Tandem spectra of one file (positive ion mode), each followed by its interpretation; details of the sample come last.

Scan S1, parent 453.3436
    114.092(100) C6H12NO+
    209.165(70) C12H21N2O+
    453.344(69) precursor
    96.081(47) C6H10N+
    322.249(42)
    228.159(27) C12H22NO3+
    113.108(22) C6H13N2+
    435.333(20)
    227.175(17) C12H23N2O2+
    226.191(17) C12H24N3O+
    340.259(12)
    69.071(10) C5H9+
    339.275(4)
    208.181(3)
    132.102(3)
    79.055(3)
    115.076(3)
    97.065(3)
    321.265(2)
What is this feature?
Ion formula C24H45N4O4+; adduct and structure open. Retention 257 s.

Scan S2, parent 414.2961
    114.092(100) C6H12NO+
    228.159(26) C12H22NO3+
    341.243(14)
    245.186(8) C12H25N2O3+
    227.175(7) C12H23N2O2+
    414.296(5) precursor
    132.102(4)
    96.081(4)
    209.165(3)
    340.259(3)
    396.285(3)
    113.108(3)
    115.076(2)
    69.071(2)
    170.118(2)
    169.134(2)
    358.270(2)
    282.218(2)
What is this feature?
C21H40N3O5+; most likely C21H39N3O5 as [M+H]+. No structure assigned. Retention 253 s.
Possible structures for C21H39N3O5 [M+H]+ (probability): CCC(=O)NCCCCCC(=O)NCCCCCC(=O)NCCCCCC(=O)O (in silico): 0.19; not listed: 0.81

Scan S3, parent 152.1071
    152.107(100) precursor
    124.112(33) C8H14N+ (CO lost)
    69.071(32) C5H9+ (C4H5NO lost)
    96.081(26) C6H10N+ (C3H4O lost)
    67.055(23) C5H7+ (C4H7NO lost)
    68.050(11) C4H6N+ (C5H8O lost)
    96.045(9) C5H6NO+ (C4H8 lost)
    56.050(8) C3H6N+ (C6H8O lost)
    81.070(8) C6H9+ (C3H5NO lost)
    129.020(8)
    95.049(8) C6H7O+ (C3H7N lost)
    110.097(7) C7H12N+ (C2H2O lost)
    82.066(6) C5H8N+ (C4H6O lost)
    110.060(6) C6H8NO+ (C3H6 lost)
    84.081(6) C5H10N+ (C4H4O lost)
    79.055(6) C6H7+ (C3H7NO lost)
    124.076(5) C7H10NO+ (C2H4 lost)
    109.101(5) C8H13+ (HNCO lost)
    134.096(5) C9H12N+ (H2O lost)
    84.045(5) C4H6NO+ (C5H8 lost)
    107.086(5) C8H11+ (CH3NO lost)
    119.036(4)
    93.070(3) C7H9+ (C2H5NO lost)
    70.066(3) C4H8N+ (C5H6O lost)
    108.081(3) C7H10N+ (C2H4O lost)
    58.066(2) C3H8N+ (C6H6O lost)
    109.065(2) C7H9O+ (C2H5N lost)
What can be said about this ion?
Ion formula C9H14NO+; adduct and structure open. Retention 237 s.

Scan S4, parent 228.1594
    114.092(100) C6H12NO+
    228.160(30) precursor
    69.071(12) C5H9+
    115.095(8)
    96.081(5) C6H10N+
    132.102(3)
What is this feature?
Ion formula C12H22NO3+; adduct and structure open. Retention 247 s.

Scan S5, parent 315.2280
    170.154(100) C10H20NO+
    114.092(15) C6H12NO+
    57.071(12) C4H9+
    74.097(5) C4H12N+
    100.076(5) C5H10NO+
    187.180(4) C10H23N2O+
    297.217(3)
Identity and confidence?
C16H31N2O4+; most likely C16H30N2O4 as [M+H]+. No structure assigned. Retention 271 s.

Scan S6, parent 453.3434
    453.344(100) precursor
    100.113(60) C6H14N+
    435.333(47)
    209.165(46) C12H21N2O+
    210.149(41) C12H20NO2+
    182.154(19) C11H20NO+
    226.192(16) C12H24N3O+
    114.092(16) C6H12NO+
    336.228(14)
    326.281(9) C18H36N3O2+
    74.097(7) C4H12N+
    83.086(7) C6H11+
    322.249(6) C18H32N3O2+
    228.159(6)
    128.071(5) C6H10NO2+
    227.175(5) C12H23N2O2+
    139.087(4) C7H11N2O+
    111.045(3) C6H7O2+
    96.081(3) C6H10N+
    55.055(3) C4H7+
    140.071(3) C7H10NO2+
    325.143(3)
    303.325(3)
    95.050(2) C6H7O+
    308.269(2)
    417.322(2)
    213.090(2)
    175.075(2)
    311.091(2)
    113.107(2)
    311.128(2)
    110.060(2)
    211.112(2)
    145.101(2)
    159.080(2)
    109.065(2)
Annotation?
Ion formula C24H45N4O4+; adduct and structure open. Retention 245 s.

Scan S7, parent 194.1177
    152.107(100) C9H14NO+ (C2H2O lost)
    194.118(54) precursor
    122.060(50) C7H8NO+ (C4H8O lost)
    110.060(40) C6H8NO+ (C5H8O lost)
    98.060(25) C5H8NO+ (C6H8O lost)
    176.107(19) C11H14NO+ (H2O lost)
    82.066(14) C5H8N+
    79.055(12) C6H7+
    97.065(9) C6H9O+ (C5H7NO lost)
    94.066(9) C6H8N+
    56.050(8) C3H6N+
    134.096(7) C9H12N+ (C2H4O2 lost)
    124.113(7) C8H14N+ (C3H2O2 lost)
    135.044(7) C8H7O2+ (C3H9N lost)
    69.071(7) C5H9+
    96.081(6) C6H10N+ (C5H6O2 lost)
    96.045(5) C5H6NO+ (C6H10O lost)
    81.070(4) C6H9+
    131.086(4) C10H11+ (CH5NO2 lost)
    166.123(4)
    138.091(4)
    58.066(3)
    95.050(3)
    148.112(3)
    67.055(3)
    121.065(3)
    126.055(2)
    57.034(2)
    80.050(2)
Best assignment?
Ion formula C11H16NO2+; adduct and structure open. Retention 270 s.

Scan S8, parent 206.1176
    206.118(100) precursor
    96.081(84) C6H10N+
    178.123(75) C11H16NO+ (CO lost)
    146.060(6) C9H8NO+ (C3H8O lost)
    116.053(5)
    69.070(5) C5H9+
    95.050(4) C6H7O+
    110.060(2)
    79.054(2)
    178.085(2)
    188.107(2)
    88.022(2)
    107.086(2)
Which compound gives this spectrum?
Ion formula C12H16NO2+; adduct and structure open. Retention 252 s.

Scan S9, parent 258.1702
    114.092(100) C6H12NO+
    146.118(14) C7H16NO2+
    67.055(12) C5H7+
    85.065(5) C5H9O+
    129.091(4)
    69.071(3)
    113.060(3)
    95.050(2)
    258.169(2) precursor
What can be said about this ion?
Ion formula C13H24NO4+; adduct and structure open. Retention 261 s.

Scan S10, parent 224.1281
    96.081(100) C6H10N+
    114.092(61) C6H12NO+
    206.118(54) C12H16NO2+ (H2O lost)
    178.123(53) C11H16NO+ (CH2O2 lost)
    224.128(19) precursor
    110.060(13) C6H8NO+
    69.071(10) C5H9+
    95.050(7) C6H7O+
    180.138(6) C11H18NO+ (CO2 lost)
    160.112(5) C11H14N+ (CH2O2 + H2O lost)
    111.044(4) C6H7O2+
    79.055(4)
    122.060(4)
    112.076(4)
    97.065(3)
    83.050(3)
    67.055(2)
    55.055(2)
    188.107(2)
    162.128(2)
What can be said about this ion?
Ion formula C12H18NO3+; adduct and structure open. Retention 251 s.

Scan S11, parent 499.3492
    114.092(100) C6H12NO+
    228.159(25) C12H22NO3+
    341.243(11)
    245.186(10) C12H25N2O3+
    471.353(7)
    227.175(7)
    209.165(6) C12H21N2O+
    499.351(6) precursor
    96.081(6) C6H10N+
    340.260(5) C18H34N3O3+
    358.268(5)
    481.337(4)
    255.170(4)
    74.097(4)
    132.102(4)
    226.192(3)
    113.108(3)
    69.071(2)
    453.344(2)
    322.247(2)
What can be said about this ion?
C25H47N4O6+; most likely C25H46N4O6 as [M+H]+. No structure assigned. Retention 252 s.
Possible structures for C25H46N4O6 [M+H]+ (probability): COC(=O)CCCCC(=O)NCCCCCC(=O)NCCCCCC(=O)NCCCCCC(N)=O (in silico): 0.14; not listed: 0.86

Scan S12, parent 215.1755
    170.154(100) C10H20NO+ (CH3NO lost)
    198.149(91) C11H20NO2+ (NH3 lost)
    114.092(17) C6H12NO+
    88.113(13) C5H14N+
    100.076(11) C5H10NO+
    128.071(11) C6H10NO2+ (C5H13N lost)
    71.086(10) C5H11+
    111.044(7) C6H7O2+
    85.065(7) C5H9O+
    169.101(3)
    187.112(3)
    173.097(2)
    152.144(2)
    180.138(2)
    82.066(2)
    74.097(2)
    187.076(2)
Annotation?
C11H23N2O2+; most likely C11H22N2O2 as [M+H]+. No structure assigned. Retention 239 s.
Possible structures for C11H22N2O2 [M+H]+ (probability): N'-pentylhexanediamide, CCCCCNC(=O)CCCCC(N)=O: 0.38; CCC(C)CNC(=O)CCCCC(N)=O (in silico): 0.07; N'-(3-methylbutyl)hexanediamide, CC(C)CCNC(=O)CCCCC(N)=O: 0.04; not listed: 0.51

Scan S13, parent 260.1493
    86.061(100) C4H8NO+
    178.086(70) C10H12NO2+ (C2H10O3 lost)
    150.091(47) C9H12NO+
    111.044(43) C6H7O2+
    101.060(39) C5H9O2+
    115.076(23) C6H11O2+
    228.123(19) C11H18NO4+ (CH4O lost)
    196.097(17) C10H14NO3+ (C2H8O2 lost)
    143.070(14) C7H11O3+
    118.087(13) C5H12NO2+
    152.107(12) C9H14NO+
    200.128(11) C10H18NO3+ (C2H4O2 lost)
    129.055(9) C6H9O3+
    83.050(8) C5H7O+
    161.081(7) C7H13O4+ (C5H9NO lost)
    55.055(6) C4H7+
    73.065(4) C4H9O+
    97.065(4) C6H9O+
    100.076(4) C5H10NO+
    59.050(4)
    168.102(3)
    114.092(2)
Best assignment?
C12H22NO5+; most likely C12H21NO5 as [M+H]+. No structure assigned. Retention 241 s.

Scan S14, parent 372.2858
    114.092(100) C6H12NO+
    74.097(68) C4H12N+
    84.081(13) C5H10N+
    242.096(12)
    327.227(12)
    206.118(10)
    281.224(9) C16H29N2O2+ (C3H9NO2 lost)
    57.071(9) C4H9+
    198.149(7) C11H20NO2+
    226.145(6) C12H20NO3+
    243.170(6) C12H23N2O3+
    337.128(5)
    309.135(5)
    227.176(4) C12H23N2O2+
    96.081(4) C6H10N+
    242.174(4)
    326.146(3)
    69.071(3)
    131.118(3)
    159.081(3)
    170.155(3)
    219.138(3)
    130.087(3)
    70.066(3)
    69.034(3)
    263.129(3)
    115.096(3)
    177.091(3)
    231.104(3)
    146.118(3)
Annotation?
Ion formula C19H38N3O4+; adduct and structure open. Retention 272 s.

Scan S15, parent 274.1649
    114.092(100) C6H12NO+
    210.113(85) C11H16NO3+ (C2H8O2 lost)
    182.118(82) C10H16NO2+ (C3H8O3 lost)
    116.071(52) C5H10NO2+
    214.180(52)
    102.055(32) C4H8NO2+
    129.055(31) C6H9O3+
    146.118(20) C7H16NO2+
    242.138(19)
    69.070(16) C5H9+
    71.086(15) C5H11+
    101.060(11) C5H9O2+
    129.091(10) C7H13O2+
    57.070(10) C4H9+
    192.102(9)
    224.128(8)
    162.076(8) C6H12NO4+
    97.065(7) C6H9O+
    84.045(7) C4H6NO+
    96.081(6) C6H10N+
    99.044(6) C5H7O2+
    164.107(5) C10H14NO+
    256.061(5)
    79.054(5) C6H7+
    256.154(4)
    114.056(4)
    214.144(4)
    97.029(3)
    256.101(3)
    111.045(3)
    112.076(3)
    69.034(3)
    59.050(2)
    206.118(2)
    100.052(2)
    86.060(2)
Best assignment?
C13H24NO5+; most likely C13H23NO5 as [M+H]+. No structure assigned. Retention 239 s.

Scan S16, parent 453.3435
    96.081(100) C6H10N+
    114.092(97) C6H12NO+
    210.113(51) C11H16NO3+
    209.165(30) C12H21N2O+
    227.175(25) C12H23N2O2+
    228.159(18) C12H22NO3+
    322.249(16)
    435.337(13)
    226.191(12) C12H24N3O+
    113.108(11) C6H13N2+
    244.202(11) C12H26N3O2+
    69.070(9) C5H9+
    131.118(8) C6H15N2O+
    209.131(6)
    340.259(6)
    74.097(6) C4H12N+
    97.029(5) C5H5O2+
    323.197(4)
    79.055(4)
    97.065(3)
    322.210(3)
    339.276(3)
    115.076(2)
    436.284(2)
    210.148(2)
    109.065(2)
Identity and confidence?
Ion formula C24H45N4O4+; adduct and structure open. Retention 240 s.

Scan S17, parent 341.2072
    114.092(100) C6H12NO+
    132.102(15) C6H14NO2+
    96.081(11) C6H10N+
    114.055(10) C5H8NO2+
    210.113(7) C11H16NO3+
    182.118(5) C10H16NO2+
    97.065(3)
    126.055(3)
    86.061(2)
    69.071(2)
    228.123(2)
What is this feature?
C17H29N2O5+; most likely C17H28N2O5 as [M+H]+. No structure assigned. Retention 268 s.
Possible structures for C17H28N2O5 [M+H]+ (probability): CC1CC(=O)N(CCCCCC(=O)NCCCCCC(=O)O)C1=O (in silico): 0.14; not listed: 0.86

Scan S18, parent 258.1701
    114.092(100) C6H12NO+
    146.118(14) C7H16NO2+
    67.055(13) C5H7+
    85.065(5) C5H9O+
    129.091(4) C7H13O2+
    69.071(3)
    113.060(3)
    95.050(2)
    258.170(2) precursor
Which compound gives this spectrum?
Ion formula C13H24NO4+; adduct and structure open. Class: Fatty Acyls. Retention 256 s.

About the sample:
Source given for the study: environmental samples
Mass spectrometer: Q Exactive HF
Preparation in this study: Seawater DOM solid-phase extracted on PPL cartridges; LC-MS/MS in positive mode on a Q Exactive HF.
Setting: incubation experiment E3
Extract: PPL solid-phase extraction
Method: LC-MS/MS positive mode, Q Exactive HF
Material: seawater dissolved organic matter
Study: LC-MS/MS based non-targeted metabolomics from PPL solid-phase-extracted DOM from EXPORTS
